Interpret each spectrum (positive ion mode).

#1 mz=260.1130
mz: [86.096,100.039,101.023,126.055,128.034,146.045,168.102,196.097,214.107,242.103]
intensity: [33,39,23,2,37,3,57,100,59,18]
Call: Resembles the [M+H]+ spectrum of 2-(3-carboxypropanoylamino)-3-methylpentanoic acid (CCC(C)C(N=C(O)CCC(=O)O)C(=O)O, m/z 232.1179); the precursor differs by +CO. Likely C11H17NO6, observed as [M+H]+. The scaffold is a hypothesis. Retention 439 s.

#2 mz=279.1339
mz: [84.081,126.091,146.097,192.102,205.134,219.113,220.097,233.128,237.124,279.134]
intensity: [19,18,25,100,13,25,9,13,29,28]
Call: The ion is C14H19N2O4+. Estimated probability 0.97. Retention 440 s.

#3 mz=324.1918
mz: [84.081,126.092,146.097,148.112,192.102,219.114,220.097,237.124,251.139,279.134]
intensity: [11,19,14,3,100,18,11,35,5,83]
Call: C16H26N3O4+ fits the precursor and fragments; [M+H]+ of C16H25N3O4. Structure not assigned. Retention 441 s.

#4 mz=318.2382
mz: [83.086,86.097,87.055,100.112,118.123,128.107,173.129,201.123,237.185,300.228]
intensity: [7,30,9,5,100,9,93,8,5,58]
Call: C15H32N3O4+; most likely C15H31N3O4 as [M+H]+. No structure assigned. Estimated probability 0.86. Retention 443 s.

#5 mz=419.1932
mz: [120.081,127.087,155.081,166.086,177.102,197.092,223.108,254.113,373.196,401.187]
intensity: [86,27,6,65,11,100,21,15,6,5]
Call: C20H27N4O6+; most likely C20H26N4O6 as [M+H]+. No structure assigned. Estimated probability 0.96. Retention 447 s.

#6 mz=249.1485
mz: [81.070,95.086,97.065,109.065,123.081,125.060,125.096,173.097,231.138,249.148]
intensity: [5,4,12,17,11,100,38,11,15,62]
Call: The ion is C15H21O3+. Likely class: Organooxygen compounds. Estimated probability 1.00. Retention 453 s.

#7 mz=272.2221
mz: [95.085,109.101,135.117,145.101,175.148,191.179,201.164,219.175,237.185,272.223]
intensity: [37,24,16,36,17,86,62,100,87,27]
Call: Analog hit: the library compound | C=CC(C)(O)CCC=C(C)C1CC=C(C)C(=O)O1 | [M+NH4]+ | delta +4.0313 | +H4. That gives C15H26O3 ([M+NH4]+). Most simply four more hydrogens, position undetermined. The scaffold is a hypothesis. Retention 454 s.

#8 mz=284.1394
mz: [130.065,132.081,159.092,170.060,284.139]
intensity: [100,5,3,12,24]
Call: [M+H]+, C16H17N3O2, O=C1NC(Cc2c[nH]c3ccccc23)C(=O)N2CCCC12, cyclo(L-Trp-L-Pro) [level 2]. Belongs to Organic acids and derivatives / Carboxylic acids and derivatives. Retention 458 s.

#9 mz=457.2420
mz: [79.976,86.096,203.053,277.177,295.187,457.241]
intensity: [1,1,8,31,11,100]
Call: C21H38NaO9+; most likely C21H38O9 as [M+Na]+. No structure assigned. Estimated probability 0.99. Retention 469 s.

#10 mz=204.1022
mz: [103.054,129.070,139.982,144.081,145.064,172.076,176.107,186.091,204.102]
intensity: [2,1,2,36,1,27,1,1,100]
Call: The ion is C12H14NO2+. Estimated probability 1.00. Retention 475 s.

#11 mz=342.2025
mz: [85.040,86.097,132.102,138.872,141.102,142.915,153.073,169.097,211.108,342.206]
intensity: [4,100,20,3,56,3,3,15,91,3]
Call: C16H28N3O5+; most likely C16H27N3O5 as [M+H]+. No structure assigned. Likely class: Carboxylic acids and derivatives. Estimated probability 0.97. Retention 476 s.

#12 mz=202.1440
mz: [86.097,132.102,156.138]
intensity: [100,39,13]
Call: C10H20NO3+; most likely C10H19NO3 as [M+H]+. No structure assigned. Likely class: Carboxylic acids and derivatives. Estimated probability 1.00. Retention 480 s.

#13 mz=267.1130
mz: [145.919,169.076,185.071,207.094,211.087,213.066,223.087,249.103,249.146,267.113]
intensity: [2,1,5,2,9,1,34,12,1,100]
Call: The ion is C16H15N2O2+. Estimated probability 1.00. Retention 481 s.

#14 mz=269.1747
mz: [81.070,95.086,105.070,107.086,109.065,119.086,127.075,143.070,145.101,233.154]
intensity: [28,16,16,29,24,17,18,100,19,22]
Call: The ion is C15H25O4+. Estimated probability 0.95. Retention 481 s.

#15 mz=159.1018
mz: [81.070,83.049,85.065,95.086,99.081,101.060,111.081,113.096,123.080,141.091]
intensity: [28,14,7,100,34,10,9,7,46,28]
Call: The ion is C8H15O3+. Estimated probability 1.00. Retention 481 s.

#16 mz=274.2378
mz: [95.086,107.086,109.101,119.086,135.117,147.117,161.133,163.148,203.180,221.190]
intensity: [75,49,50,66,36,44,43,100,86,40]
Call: C15H32NO3+; most likely C15H28O3 as [M+NH4]+. No structure assigned. Estimated probability 0.78. Retention 488 s.

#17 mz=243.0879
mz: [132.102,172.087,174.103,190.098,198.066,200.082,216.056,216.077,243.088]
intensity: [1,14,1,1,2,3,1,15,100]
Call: C12H10N4O2, seen as [M+H]+. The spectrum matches lumichrome, c1(=O)[nH]c(=O)[nH]c2nc3cc(C)c(C)cc3nc12 (MSI level 2). Class: Pteridines and derivatives. Retention 489 s.

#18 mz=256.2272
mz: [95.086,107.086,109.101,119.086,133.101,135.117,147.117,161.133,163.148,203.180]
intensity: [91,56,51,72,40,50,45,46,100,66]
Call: C15H30NO2+; most likely C15H26O2 as [M+NH4]+. No structure assigned. Estimated probability 0.89. Retention 489 s.

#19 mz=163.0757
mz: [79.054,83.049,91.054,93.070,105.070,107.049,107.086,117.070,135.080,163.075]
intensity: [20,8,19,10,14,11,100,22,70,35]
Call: The ion is C10H11O2+. Estimated probability 1.00. Retention 493 s.

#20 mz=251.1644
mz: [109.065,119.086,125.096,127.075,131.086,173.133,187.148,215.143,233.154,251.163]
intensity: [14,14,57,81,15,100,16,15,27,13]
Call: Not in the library, but it fragments like 7-methylidene-10-oxo-4-propan-2-ylundec-5-enoic acid (C=C(C=CC(CCC(=O)O)C(C)C)CCC(C)=O) offset by -2.0157 = -H2. So [M+H]+ of C15H22O3. The scaffold is a hypothesis. Retention 496 s.

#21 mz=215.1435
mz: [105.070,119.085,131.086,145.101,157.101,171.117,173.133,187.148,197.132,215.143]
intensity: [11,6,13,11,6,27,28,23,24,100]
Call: The ion is C15H19O+. Estimated probability 1.00. Retention 497 s.

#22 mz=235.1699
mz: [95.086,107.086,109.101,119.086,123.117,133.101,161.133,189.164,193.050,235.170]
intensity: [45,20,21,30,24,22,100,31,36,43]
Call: The ion is C15H23O2+. Likely class: Prenol lipids. Estimated probability 1.00. Retention 504 s.

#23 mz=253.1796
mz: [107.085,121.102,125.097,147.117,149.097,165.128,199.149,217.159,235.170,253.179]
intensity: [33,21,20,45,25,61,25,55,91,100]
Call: The ion is C15H25O3+. Estimated probability 1.00. Retention 506 s.

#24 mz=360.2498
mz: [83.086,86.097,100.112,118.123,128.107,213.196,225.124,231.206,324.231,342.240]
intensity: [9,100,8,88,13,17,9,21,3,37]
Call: C17H34N3O5+; most likely C17H33N3O5 as [M+H]+. No structure assigned. Likely class: Polypeptides. Estimated probability 0.99. Retention 507 s.

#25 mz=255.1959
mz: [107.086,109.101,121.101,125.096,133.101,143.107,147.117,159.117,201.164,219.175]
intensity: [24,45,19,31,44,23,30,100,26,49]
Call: The ion is C15H27O3+. Estimated probability 1.00. Retention 517 s.

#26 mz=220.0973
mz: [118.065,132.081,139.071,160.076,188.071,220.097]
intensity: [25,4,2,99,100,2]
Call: The ion is C12H14NO3+. Estimated probability 1.00. Retention 523 s.

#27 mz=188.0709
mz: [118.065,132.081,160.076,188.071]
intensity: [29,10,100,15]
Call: The ion is C11H10NO2+. Estimated probability 1.00. Retention 524 s.

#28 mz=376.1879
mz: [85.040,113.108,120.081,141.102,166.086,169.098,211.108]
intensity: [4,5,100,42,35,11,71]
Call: C19H26N3O5+; most likely C19H25N3O5 as [M+H]+. No structure assigned. Likely class: Carboxylic acids and derivatives. Estimated probability 0.98. Retention 528 s.
Structure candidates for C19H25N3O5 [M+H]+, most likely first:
- CC(C)CC1NC(=O)C(CC(=O)NC(Cc2ccccc2)C(=O)O)NC1=O (in silico), p=22%
- not listed, p=78%

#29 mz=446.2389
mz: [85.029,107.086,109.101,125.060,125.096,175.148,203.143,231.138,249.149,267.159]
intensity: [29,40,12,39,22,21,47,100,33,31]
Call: C21H36NO9+; most likely C21H32O9 as [M+NH4]+. No structure assigned. Estimated probability 0.98. Retention 529 s.

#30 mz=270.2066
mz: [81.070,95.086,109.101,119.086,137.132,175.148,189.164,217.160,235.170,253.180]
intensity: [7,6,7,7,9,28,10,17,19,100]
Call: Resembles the [M+NH4]+ spectrum of 5-(1,2,4a,5-tetramethyl-7-oxo-3,4,8,8a-tetrahydro-2H-naphthalen-1-yl)-3-methylpentanoic acid (CC1=CC(=O)CC2C1(C)CCC(C)C2(C)CCC(C)CC(=O)O, m/z 338.2690); the precursor differs by -C5H8. So [M+NH4]+ of C15H24O3. The link is tentative. Retention 529 s.

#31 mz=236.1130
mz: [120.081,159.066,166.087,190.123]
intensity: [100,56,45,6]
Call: The ion is C9H18NO6+. Estimated probability 0.98. Retention 530 s.

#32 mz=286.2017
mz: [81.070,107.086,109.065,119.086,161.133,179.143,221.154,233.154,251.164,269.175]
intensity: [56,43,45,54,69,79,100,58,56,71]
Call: C15H28NO4+; most likely C15H24O4 as [M+NH4]+. No structure assigned. Estimated probability 0.99. Retention 533 s.

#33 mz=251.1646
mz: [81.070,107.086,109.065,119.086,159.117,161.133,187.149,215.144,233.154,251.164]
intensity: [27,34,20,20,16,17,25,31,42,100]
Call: The ion is C15H23O3+. Estimated probability 1.00. May be an in-source fragment of scan 32. Retention 535 s.

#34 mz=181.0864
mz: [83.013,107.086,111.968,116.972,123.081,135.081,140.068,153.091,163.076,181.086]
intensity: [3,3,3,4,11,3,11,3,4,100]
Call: The ion is C10H13O3+. Estimated probability 0.99. Retention 535 s.
Structure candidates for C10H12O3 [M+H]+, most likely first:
- 6-methyl-2-oxaspiro[4.5]dec-6-ene-1,8-dione, CC1=CC(=O)CCC12CCOC2=O, p=13%
- CC1(C)C2CC1C1OC1(C=O)C2=O, p=5%
- 3,4,7-trimethyl-1,3-dihydrofuro[3,4-c]pyran-6-one, Cc1oc(=O)c(C)c2c1C(C)OC2, p=4%
- not listed, p=78%

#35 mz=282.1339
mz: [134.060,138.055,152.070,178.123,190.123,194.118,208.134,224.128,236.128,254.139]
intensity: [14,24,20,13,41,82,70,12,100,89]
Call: C14H20NO5+; most likely C14H19NO5 as [M+H]+. No structure assigned. Likely class: Carboxylic acids and derivatives. Estimated probability 0.97. Retention 537 s.

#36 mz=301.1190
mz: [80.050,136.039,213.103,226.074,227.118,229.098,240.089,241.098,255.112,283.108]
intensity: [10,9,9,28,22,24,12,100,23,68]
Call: C16H17N2O4+; most likely C16H16N2O4 as [M+H]+. No structure assigned. Estimated probability 0.90. Retention 548 s.
Structure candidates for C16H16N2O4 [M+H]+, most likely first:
- C=CC1=C(C)C(=CC2=NC(=O)C(CCC(=O)O)=C2C)NC1=O, p=16%
- not listed, p=84%

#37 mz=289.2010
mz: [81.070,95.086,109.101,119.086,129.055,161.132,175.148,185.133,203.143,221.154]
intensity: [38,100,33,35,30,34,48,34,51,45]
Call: C15H29O5+; most likely C15H28O5 as [M+H]+. No structure assigned. Estimated probability 0.94. Retention 559 s.

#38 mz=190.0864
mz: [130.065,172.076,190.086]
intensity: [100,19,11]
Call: C11H12NO2+; most likely C11H11NO2 as [M+H]+. No structure assigned. Estimated probability 0.98. Retention 563 s.
Structure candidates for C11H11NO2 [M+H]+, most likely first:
- Indole-3-propionic acid, O=C(O)CCc1c[nH]c2ccccc12, p=47%
- not listed, p=53%

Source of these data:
Sample origin: Fusarium culmorum
Mass spectrometer: Q-Exactive
Preparation in this study: Extracts from PDA agar plates; untargeted LC-MS/MS on a Q-Exactive.
Run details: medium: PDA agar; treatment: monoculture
Project: Fusarium - Serratia Interaction
